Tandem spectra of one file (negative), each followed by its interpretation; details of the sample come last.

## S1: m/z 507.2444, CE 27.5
m/z 59.0138: 100 = C2H3O2-
m/z 89.0245: 83 = C3H5O3-
m/z 149.0455: 69 = C5H9O5-
m/z 71.0138: 56 = C3H3O2-
m/z 447.2236: 51 = C21H35O10- loss of C2H4O2
m/z 101.0245: 46 = C4H5O3-
m/z 131.0350: 38 = C5H7O4-
m/z 191.0562: 20 = C7H11O6-
m/z 113.0245: 13 = C5H5O3-
m/z 85.0296: 12 = C4H5O2-
m/z 73.0294: 11 = C3H5O2-
m/z 119.0350: 10 = C4H7O4-
m/z 87.0087: 6 = C3H3O3-
m/z 315.1802: 4
m/z 125.0244: 3
Call: Likely formula C21H36O10 ([M+CH3COO]-, ion C23H39O12-). Estimated probability 0.95.

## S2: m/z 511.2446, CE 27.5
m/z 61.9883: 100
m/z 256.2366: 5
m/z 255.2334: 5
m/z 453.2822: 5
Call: Unknown.

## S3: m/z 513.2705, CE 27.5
m/z 513.2704: 100 = precursor
m/z 59.0138: 9 = C2H3O2-
m/z 71.0138: 7 = C3H3O2-
m/z 101.0244: 7 = C4H5O3-
m/z 333.2072: 4 = C20H29O4-
m/z 85.0296: 3 = C4H5O2-
m/z 89.0245: 3 = C3H5O3-
m/z 351.2172: 3 = C20H31O5-
m/z 113.0245: 3 = C5H5O3-
m/z 73.0294: 2 = C3H5O2-
m/z 273.1875: 2
m/z 315.1969: 2 = C20H27O3-
m/z 291.1965: 1 = C18H27O3-
m/z 83.0139: 1 = C4H3O2-
m/z 61.9882: 1
m/z 495.2595: 1 = C26H39O9- loss of H2O
m/z 161.0459: 1 = C6H9O5-
m/z 119.0348: 1 = C4H7O4-
m/z 87.0086: 1 = C3H3O3-
m/z 55.0186: 1 = C3H3O-
m/z 95.0140: 1 = C5H3O2-
m/z 245.1919: 1 = C17H25O-
m/z 60.9930: 1 = CHO3-
m/z 131.0352: 1 = C5H7O4-
Call: Composition C26H41O10-; not identified further. Estimated probability 0.99.

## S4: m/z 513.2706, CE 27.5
m/z 513.2701: 100 = precursor
m/z 59.0138: 30 = C2H3O2-
m/z 71.0138: 18 = C3H3O2-
m/z 101.0245: 13 = C4H5O3-
m/z 89.0245: 12 = C3H5O3-
m/z 85.0295: 7 = C4H5O2-
m/z 113.0245: 6 = C5H5O3-
m/z 119.0350: 4 = C4H7O4-
m/z 73.0294: 4 = C3H5O2-
m/z 351.2166: 3
m/z 61.9882: 2
m/z 83.0138: 2 = C4H3O2-
m/z 333.2065: 2
m/z 95.0138: 2 = C5H3O2-
m/z 271.2069: 1 = C19H27O-
m/z 55.0186: 1
m/z 87.0088: 1
m/z 161.0457: 1
Call: Likely formula C26H42O10 ([M-H]-, ion C26H41O10-). Estimated probability 0.98.

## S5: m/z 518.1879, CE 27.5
m/z 61.9883: 100
m/z 59.0138: 17 = C2H3O2-
m/z 73.0294: 10 = C3H5O2-
m/z 101.0243: 7 = C4H5O3-
m/z 71.0138: 4 = C3H3O2-
Call: Tentative composition C22H32NO13-. Estimated probability 0.83.

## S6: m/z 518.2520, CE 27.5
m/z 152.9958: 100 = C3H6O5P-
m/z 78.9591: 51 = O3P-
m/z 431.2200: 28 = C21H36O7P- loss of C3H5NO2
m/z 518.2498: 6 = precursor
m/z 96.9696: 6 = H2O4P-
m/z 61.9882: 4
m/z 171.0067: 4 = C3H8O6P-
Call: [M-H]- of LPS 18:3, C24H42NO9P. Estimated probability 0.93.

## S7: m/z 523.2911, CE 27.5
m/z 523.2912: 100 = precursor
m/z 59.0138: 57 = C2H3O2-
m/z 71.0138: 19 = C3H3O2-
m/z 73.0294: 16 = C3H5O2-
m/z 101.0243: 16 = C4H5O3-
m/z 89.0244: 12 = C3H5O3-
m/z 113.0244: 10 = C5H5O3-
m/z 85.0294: 7 = C4H5O2-
m/z 463.2679: 6
m/z 83.0137: 4 = C4H3O2-
m/z 481.2834: 4
m/z 119.0353: 4 = C4H7O4-
m/z 301.2175: 3 = C20H29O2-
m/z 61.9882: 2
m/z 161.0453: 2
m/z 95.0136: 2
Call: Likely formula C28H44O9 ([M-H]-, ion C28H43O9-). Estimated probability 0.98.
Ranked candidates for C28H44O9 [M-H]-: 0.06 Xylongoic acid C, CC(=O)OCC1OC(OCCC2(C)CCC3C(=CCC4C(C)(C(=O)O)CCCC34C)C2)C(O)C(O)C1O; 0.04 CC(=O)OC1C(OCCC2(C)CCC3C(=CCC4C(C)(C(=O)O)CCCC34C)C2)OC(CO)C(O)C1O (in silico); 0.90 none of these

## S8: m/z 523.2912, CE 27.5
m/z 319.2276: 100 = C20H31O3-
m/z 320.2306: 3
Call: Likely formula C28H44O9 ([M-H]-, ion C28H43O9-). Likely class: Prenol lipids. Estimated probability 0.99.

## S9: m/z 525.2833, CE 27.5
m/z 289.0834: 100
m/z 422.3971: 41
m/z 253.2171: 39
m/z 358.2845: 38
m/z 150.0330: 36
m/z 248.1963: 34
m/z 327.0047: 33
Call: No annotation.

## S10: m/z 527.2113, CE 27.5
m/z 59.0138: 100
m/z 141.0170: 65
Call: Not annotated.

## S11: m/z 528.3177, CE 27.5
m/z 88.0404: 100 = C3H6NO2-
m/z 59.0138: 71 = C2H3O2-
m/z 71.0139: 64 = C3H3O2-
m/z 132.0304: 44 = C4H6NO4-
m/z 89.0244: 34 = C3H5O3-
m/z 61.9884: 30
m/z 115.0039: 29 = C4H3O4-
m/z 413.2187: 22 = C21H33O8-
m/z 528.3177: 18 = precursor
m/z 101.0244: 17 = C4H5O3-
m/z 113.0247: 16 = C5H5O3-
m/z 179.0561: 16 = C6H11O6-
m/z 85.0297: 8 = C4H5O2-
m/z 412.2281: 8
m/z 484.2505: 7
m/z 119.0351: 7 = C4H7O4-
m/z 83.0139: 6 = C4H3O2-
m/z 73.0294: 6 = C3H5O2-
m/z 411.8283: 6
Call: Tentative composition C27H46NO9-. Estimated probability 0.79.

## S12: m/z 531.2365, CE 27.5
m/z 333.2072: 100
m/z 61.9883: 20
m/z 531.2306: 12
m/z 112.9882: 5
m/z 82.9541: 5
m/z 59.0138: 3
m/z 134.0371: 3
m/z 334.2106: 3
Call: No annotation.

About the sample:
Species named by the depositors: Sagittaria trifolia
Mass spectrometer: Q Exactive
Dataset: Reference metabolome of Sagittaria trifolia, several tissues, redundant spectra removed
